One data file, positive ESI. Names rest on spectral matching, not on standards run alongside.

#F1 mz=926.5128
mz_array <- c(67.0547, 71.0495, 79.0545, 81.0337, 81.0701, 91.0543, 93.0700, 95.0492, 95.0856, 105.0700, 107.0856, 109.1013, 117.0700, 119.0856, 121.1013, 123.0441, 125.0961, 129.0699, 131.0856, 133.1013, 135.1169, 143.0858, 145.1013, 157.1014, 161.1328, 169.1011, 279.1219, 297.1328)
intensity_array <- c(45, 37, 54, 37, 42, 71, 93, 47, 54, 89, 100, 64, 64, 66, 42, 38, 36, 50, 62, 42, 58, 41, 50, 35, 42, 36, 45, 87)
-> Neutral formula C47H75NO17 ([M+H]+); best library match Nystatin, SMILES C1(C(=O)O)C(O)CC2(O)CC(O)C(O)CCC(O)CC(O)CC(O)CC(=O)OC(C)C(C)C(O)C(C)C=CC=CCCC=CC=CC=CC=CC(OC3OC(C)C(O)C(N)C3O)CC1O2. RT = 2.9 min.
Annotated peaks: m/z 297.1328 C15H21O6+ | m/z 279.1219 C15H19O5+ | m/z 169.1011 C13H13+ | m/z 161.1328 C12H17+ | m/z 157.1014 C12H13+ | m/z 145.1013 C11H13+ | m/z 143.0858 C11H11+ | m/z 135.1169 C10H15+ | m/z 133.1013 C10H13+ | m/z 131.0856 C10H11+ | m/z 129.0699 C10H9+ | m/z 123.0441 C7H7O2+ | m/z 121.1013 C9H13+ | m/z 119.0856 C9H11+ | m/z 117.0700 C9H9+ | m/z 109.1013 C8H13+ | m/z 107.0856 C8H11+ | m/z 105.0700 C8H9+ | m/z 95.0856 C7H11+ | m/z 95.0492 C6H7O+ | m/z 93.0700 C7H9+ | m/z 91.0543 C7H7+ | m/z 81.0701 C6H9+ | m/z 81.0337 C5H5O+ | m/z 79.0545 C6H7+ | m/z 71.0495 C4H7O+ | m/z 67.0547 C5H7+

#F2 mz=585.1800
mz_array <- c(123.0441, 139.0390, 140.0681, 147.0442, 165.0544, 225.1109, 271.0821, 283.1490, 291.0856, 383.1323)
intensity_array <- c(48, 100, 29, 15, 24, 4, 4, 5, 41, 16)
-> C26H33O15+; most likely C26H32O15 as [M+H]+. No structure assigned. Estimated probability 0.95. RT = 1.5 min.
Annotated peaks: m/z 383.1323 C18H23O9+ | m/z 291.0856 C15H15O6+ | m/z 283.1490 C22H19+ | m/z 271.0821 C12H15O7+ | m/z 225.1109 C12H17O4+ | m/z 165.0544 C9H9O3+ | m/z 147.0442 C9H7O2+ | m/z 139.0390 C7H7O3+ | m/z 123.0441 C7H7O2+

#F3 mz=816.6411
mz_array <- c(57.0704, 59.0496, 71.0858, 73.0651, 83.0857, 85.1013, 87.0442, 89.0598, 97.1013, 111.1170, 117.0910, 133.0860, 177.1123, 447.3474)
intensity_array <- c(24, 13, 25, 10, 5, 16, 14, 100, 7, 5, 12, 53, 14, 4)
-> C42H90NO13+; most likely C42H86O13 as [M+NH4]+. No structure assigned. Estimated probability 0.97. RT = 5.8 min.
Annotated peaks: m/z 447.3474 C28H47O4+ | m/z 177.1123 C8H17O4+ | m/z 133.0860 C6H13O3+ | m/z 117.0910 C6H13O2+ | m/z 111.1170 C8H15+ | m/z 97.1013 C7H13+ | m/z 89.0598 C4H9O2+ | m/z 87.0442 C4H7O2+ | m/z 85.1013 C6H13+ | m/z 83.0857 C6H11+ | m/z 73.0651 C4H9O+ | m/z 71.0858 C5H11+ | m/z 59.0496 C3H7O+ | m/z 57.0704 C4H9+
Ranked candidates for C42H86O13 [M+NH4]+: CCCCCCCCCCCCCCCCCCOCCOCCOCCOCCOCCOCCOCCOCCOCCOCCOCCOCCO: 0.49 | not listed: 0.51

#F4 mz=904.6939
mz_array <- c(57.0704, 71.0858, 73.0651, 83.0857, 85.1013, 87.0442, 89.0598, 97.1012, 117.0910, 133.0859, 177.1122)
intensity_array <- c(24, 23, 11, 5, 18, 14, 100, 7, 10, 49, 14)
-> C46H98NO15+; most likely C46H94O15 as [M+NH4]+. No structure assigned. Estimated probability 0.93. RT = 5.7 min.
Annotated peaks: m/z 177.1122 C8H17O4+ | m/z 133.0859 C6H13O3+ | m/z 117.0910 C6H13O2+ | m/z 97.1012 C7H13+ | m/z 89.0598 C4H9O2+ | m/z 87.0442 C4H7O2+ | m/z 85.1013 C6H13+ | m/z 83.0857 C6H11+ | m/z 73.0651 C4H9O+ | m/z 71.0858 C5H11+ | m/z 57.0704 C4H9+
Ranked candidates for C46H94O15 [M+NH4]+: CCCCCCCCCCCCCCCCCCOCCOCCOCCOCCOCCOCCOCCOCCOCCOCCOCCOCCOCCOCCO: 0.49 | not listed: 0.51

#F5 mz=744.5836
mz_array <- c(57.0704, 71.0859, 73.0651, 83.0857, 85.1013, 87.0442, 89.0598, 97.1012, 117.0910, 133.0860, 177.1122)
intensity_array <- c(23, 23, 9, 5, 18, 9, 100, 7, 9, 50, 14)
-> C38H82NO12+; most likely C38H78O12 as [M+NH4]+. No structure assigned. Estimated probability 0.99. RT = 5.4 min.
Annotated peaks: m/z 177.1122 C8H17O4+ | m/z 133.0860 C6H13O3+ | m/z 117.0910 C6H13O2+ | m/z 97.1012 C7H13+ | m/z 89.0598 C4H9O2+ | m/z 87.0442 C4H7O2+ | m/z 85.1013 C6H13+ | m/z 83.0857 C6H11+ | m/z 73.0651 C4H9O+ | m/z 71.0859 C5H11+ | m/z 57.0704 C4H9+
Ranked candidates for C38H78O12 [M+NH4]+: CCCCCCCCCCCCCCCCOCCOCCOCCOCCOCCOCCOCCOCCOCCOCCOCCO: 0.44 | not listed: 0.56

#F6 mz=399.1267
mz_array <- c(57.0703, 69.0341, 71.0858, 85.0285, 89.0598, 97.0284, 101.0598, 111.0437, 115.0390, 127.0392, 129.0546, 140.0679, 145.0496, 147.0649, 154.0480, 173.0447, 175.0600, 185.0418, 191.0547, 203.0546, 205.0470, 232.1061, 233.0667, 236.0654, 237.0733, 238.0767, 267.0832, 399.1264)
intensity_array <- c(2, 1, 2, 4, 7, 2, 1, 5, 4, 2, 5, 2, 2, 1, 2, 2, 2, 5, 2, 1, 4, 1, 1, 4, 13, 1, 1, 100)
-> C16H24NaO10+; most likely C16H24O10 as [M+Na]+. No structure assigned. Estimated probability 0.97. RT = 0.4 min.
Annotated peaks: m/z 399.1264 precursor | m/z 267.0832 C11H16NaO6+ | m/z 237.0733 C10H14NaO5+ | m/z 236.0654 C10H13NaO5+• | m/z 233.0667 C9H13O7+ | m/z 205.0470 C9H10NaO4+ | m/z 203.0546 C8H11O6+ | m/z 191.0547 C7H11O6+ | m/z 185.0418 C6H10NaO5+ | m/z 175.0600 C7H11O5+ | m/z 173.0447 C7H9O5+ | m/z 147.0649 C6H11O4+ | m/z 145.0496 C6H9O4+ | m/z 129.0546 C6H9O3+ | m/z 127.0392 C6H7O3+ | m/z 115.0390 C5H7O3+ | m/z 111.0437 C6H7O2+ | m/z 101.0598 C5H9O2+ | m/z 97.0284 C5H5O2+ | m/z 89.0598 C4H9O2+ | m/z 85.0285 C4H5O2+ | m/z 71.0858 C5H11+ | m/z 69.0341 C4H5O+ | m/z 57.0703 C4H9+

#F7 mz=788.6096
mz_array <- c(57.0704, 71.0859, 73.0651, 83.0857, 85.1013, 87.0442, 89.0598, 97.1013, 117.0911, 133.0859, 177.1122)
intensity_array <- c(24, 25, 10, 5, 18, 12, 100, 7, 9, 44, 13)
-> C40H86NO13+; most likely C40H82O13 as [M+NH4]+. No structure assigned. Estimated probability 0.98. RT = 5.4 min.
Annotated peaks: m/z 177.1122 C8H17O4+ | m/z 133.0859 C6H13O3+ | m/z 117.0911 C6H13O2+ | m/z 97.1013 C7H13+ | m/z 89.0598 C4H9O2+ | m/z 87.0442 C4H7O2+ | m/z 85.1013 C6H13+ | m/z 83.0857 C6H11+ | m/z 73.0651 C4H9O+ | m/z 71.0859 C5H11+ | m/z 57.0704 C4H9+
Ranked candidates for C40H82O13 [M+NH4]+: CCCCCCCCCCCCCCCCOCCOCCOCCOCCOCCOCCOCCOCCOCCOCCOCCOCCO: 0.48 | CCCCCCCCCCCCC(CC)COCCOCCOCCOCCOCCOCCOCCOCCOCCOCCOCCOCCO: 0.03 | not listed: 0.49

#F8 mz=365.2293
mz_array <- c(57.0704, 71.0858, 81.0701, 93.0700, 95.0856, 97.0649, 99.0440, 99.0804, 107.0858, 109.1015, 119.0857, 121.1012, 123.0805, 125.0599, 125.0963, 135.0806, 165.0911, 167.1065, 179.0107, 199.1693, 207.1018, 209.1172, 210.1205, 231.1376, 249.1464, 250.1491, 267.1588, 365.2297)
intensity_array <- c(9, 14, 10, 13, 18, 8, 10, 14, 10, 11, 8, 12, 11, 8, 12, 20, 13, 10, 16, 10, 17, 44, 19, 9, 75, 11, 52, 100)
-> Composition C19H34NaO5+; not identified further. Another ion of the same compound would help confirm this. Estimated probability 0.90. RT = 4.0 min.
Annotated peaks: m/z 365.2297 precursor | m/z 267.1588 C15H23O4+ (loss of C4H11NaO) | m/z 249.1464 C13H22NaO3+ | m/z 209.1172 C12H17O3+ | m/z 199.1693 C12H23O2+ | m/z 167.1065 C10H15O2+ | m/z 165.0911 C10H13O2+ | m/z 135.0806 C9H11O+ | m/z 125.0963 C8H13O+ | m/z 125.0599 C7H9O2+ | m/z 121.1012 C9H13+ | m/z 119.0857 C9H11+ | m/z 109.1015 C8H13+ | m/z 107.0858 C8H11+ | m/z 99.0804 C6H11O+ | m/z 99.0440 C5H7O2+ | m/z 97.0649 C6H9O+ | m/z 95.0856 C7H11+ | m/z 93.0700 C7H9+ | m/z 81.0701 C6H9+ | m/z 71.0858 C5H11+ | m/z 57.0704 C4H9+

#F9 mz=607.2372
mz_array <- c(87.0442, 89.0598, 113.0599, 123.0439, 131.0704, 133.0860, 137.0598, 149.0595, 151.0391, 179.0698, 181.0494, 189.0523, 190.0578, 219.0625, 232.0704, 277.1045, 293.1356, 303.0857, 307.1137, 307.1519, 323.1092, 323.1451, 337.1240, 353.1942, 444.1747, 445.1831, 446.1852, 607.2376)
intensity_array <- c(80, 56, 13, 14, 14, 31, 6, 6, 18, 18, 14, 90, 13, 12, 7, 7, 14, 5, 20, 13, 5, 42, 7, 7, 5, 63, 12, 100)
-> C28H40NaO13+; most likely C28H40O13 as [M+Na]+. No structure assigned. Estimated probability 0.96. RT = 2.0 min.
Annotated peaks: m/z 607.2376 precursor | m/z 445.1831 C22H30NaO8+ | m/z 337.1240 C15H22NaO7+ | m/z 323.1092 C14H20NaO7+ | m/z 307.1519 C15H24NaO5+ | m/z 293.1356 C14H22NaO5+ | m/z 277.1045 C13H18NaO5+ | m/z 219.0625 C10H12NaO4+ | m/z 189.0523 C9H10NaO3+ | m/z 181.0494 C9H9O4+ | m/z 179.0698 C10H11O3+ | m/z 151.0391 C8H7O3+ | m/z 149.0595 C9H9O2+ | m/z 137.0598 C8H9O2+ | m/z 133.0860 C6H13O3+ | m/z 131.0704 C6H11O3+ | m/z 123.0439 C7H7O2+ | m/z 113.0599 C6H9O2+ | m/z 89.0598 C4H9O2+ | m/z 87.0442 C4H7O2+
Ranked candidates for C28H40O13 [M+Na]+: COc1cc(CC(CO)C(COC2OC(CO)C(O)C(O)C2O)Cc2cc(OC)c(O)c(OC)c2)cc(OC)c1O: 0.09 | COc1cc(CC(CO)C(CO)Cc2cc(OC)c(OC3OC(CO)C(O)C(O)C3O)c(OC)c2)cc(OC)c1O: 0.08 | COCC(Cc1cc(OC)c(O)c(OC)c1)C(COC1OC(CO)C(O)C(O)C1O)Cc1cc(O)c(O)c(OC)c1: 0.04 | not listed: 0.79

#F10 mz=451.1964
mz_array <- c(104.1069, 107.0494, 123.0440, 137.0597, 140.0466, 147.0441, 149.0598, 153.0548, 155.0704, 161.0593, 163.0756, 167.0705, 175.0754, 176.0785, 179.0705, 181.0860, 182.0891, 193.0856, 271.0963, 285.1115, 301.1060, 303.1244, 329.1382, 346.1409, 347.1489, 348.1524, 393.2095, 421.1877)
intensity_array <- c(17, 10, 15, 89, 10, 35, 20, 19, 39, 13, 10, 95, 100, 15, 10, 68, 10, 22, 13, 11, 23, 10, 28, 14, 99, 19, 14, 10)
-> C23H31O9+; most likely C23H30O9 as [M+H]+. No structure assigned. Estimated probability 0.92. RT = 1.9 min.
Annotated peaks: m/z 421.1877 C22H29O8+ (loss of CH2O) | m/z 347.1489 C19H23O6+ | m/z 346.1409 C19H22O6+• | m/z 329.1382 C19H21O5+ | m/z 303.1244 C17H19O5+ | m/z 301.1060 C17H17O5+ | m/z 285.1115 C17H17O4+ | m/z 271.0963 C16H15O4+ | m/z 193.0856 C11H13O3+ | m/z 181.0860 C10H13O3+ | m/z 179.0705 C10H11O3+ | m/z 175.0754 C11H11O2+ | m/z 167.0705 C9H11O3+ | m/z 163.0756 C10H11O2+ | m/z 161.0593 C10H9O2+ | m/z 155.0704 C8H11O3+ | m/z 153.0548 C8H9O3+ | m/z 149.0598 C9H9O2+ | m/z 147.0441 C9H7O2+ | m/z 137.0597 C8H9O2+ | m/z 123.0440 C7H7O2+ | m/z 107.0494 C7H7O+

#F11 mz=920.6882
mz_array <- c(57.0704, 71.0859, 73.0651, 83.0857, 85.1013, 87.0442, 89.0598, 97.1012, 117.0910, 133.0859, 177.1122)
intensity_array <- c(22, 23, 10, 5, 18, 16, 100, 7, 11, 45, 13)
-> C46H98NO16+; most likely C46H94O16 as [M+NH4]+. No structure assigned. Estimated probability 0.93. RT = 5.4 min.
Annotated peaks: m/z 177.1122 C8H17O4+ | m/z 133.0859 C6H13O3+ | m/z 117.0910 C6H13O2+ | m/z 97.1012 C7H13+ | m/z 89.0598 C4H9O2+ | m/z 87.0442 C4H7O2+ | m/z 85.1013 C6H13+ | m/z 83.0857 C6H11+ | m/z 73.0651 C4H9O+ | m/z 71.0859 C5H11+ | m/z 57.0704 C4H9+

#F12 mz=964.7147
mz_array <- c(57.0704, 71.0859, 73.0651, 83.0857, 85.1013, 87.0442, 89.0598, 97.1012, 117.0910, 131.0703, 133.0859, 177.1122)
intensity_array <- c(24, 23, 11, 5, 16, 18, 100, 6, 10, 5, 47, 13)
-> C48H102NO17+; most likely C48H98O17 as [M+NH4]+. No structure assigned. Estimated probability 0.96. RT = 5.4 min.
Annotated peaks: m/z 177.1122 C8H17O4+ | m/z 133.0859 C6H13O3+ | m/z 131.0703 C6H11O3+ | m/z 117.0910 C6H13O2+ | m/z 97.1012 C7H13+ | m/z 89.0598 C4H9O2+ | m/z 87.0442 C4H7O2+ | m/z 85.1013 C6H13+ | m/z 83.0857 C6H11+ | m/z 73.0651 C4H9O+ | m/z 71.0859 C5H11+ | m/z 57.0704 C4H9+
Ranked candidates for C48H98O17 [M+NH4]+: CCCCCCCCCCCCCCCCOCCOCCOCCOCCOCCOCCOCCOCCOCCOCCOCCOCCOCCOCCOCCOCCO: 0.30 | not listed: 0.70

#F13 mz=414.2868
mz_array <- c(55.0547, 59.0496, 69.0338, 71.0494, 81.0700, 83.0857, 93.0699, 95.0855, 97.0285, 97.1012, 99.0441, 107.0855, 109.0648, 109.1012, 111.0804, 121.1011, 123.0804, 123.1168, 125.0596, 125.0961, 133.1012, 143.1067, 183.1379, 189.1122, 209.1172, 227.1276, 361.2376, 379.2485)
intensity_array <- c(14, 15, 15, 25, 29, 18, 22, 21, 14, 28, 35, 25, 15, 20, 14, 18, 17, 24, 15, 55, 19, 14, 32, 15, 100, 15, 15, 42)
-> C22H40NO6+; most likely C22H36O6 as [M+NH4]+. No structure assigned. Estimated probability 0.96. RT = 3.3 min.
Annotated peaks: m/z 379.2485 C22H35O5+ (loss of H2O + NH3) | m/z 361.2376 C22H33O4+ (loss of 2 H2O + NH3) | m/z 227.1276 C12H19O4+ | m/z 209.1172 C12H17O3+ | m/z 189.1122 C9H17O4+ | m/z 183.1379 C11H19O2+ | m/z 143.1067 C8H15O2+ | m/z 133.1012 C10H13+ | m/z 125.0961 C8H13O+ | m/z 125.0596 C7H9O2+ | m/z 123.1168 C9H15+ | m/z 121.1011 C9H13+ | m/z 111.0804 C7H11O+ | m/z 109.1012 C8H13+ | m/z 109.0648 C7H9O+ | m/z 107.0855 C8H11+ | m/z 99.0441 C5H7O2+ | m/z 97.1012 C7H13+ | m/z 97.0285 C5H5O2+ | m/z 95.0855 C7H11+ | m/z 93.0699 C7H9+ | m/z 83.0857 C6H11+ | m/z 81.0700 C6H9+ | m/z 71.0494 C4H7O+ | m/z 69.0338 C4H5O+ | m/z 59.0496 C3H7O+ | m/z 55.0547 C4H7+

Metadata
Organism or sample type: Homo sapiens
MS platform: Q Exactive
Material: arm skin swab
Extract: ethanol-water (9:1)
Method: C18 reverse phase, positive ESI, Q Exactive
Time: day 6
Tags: SEED, untargeted metabolomics, fecal
MassIVE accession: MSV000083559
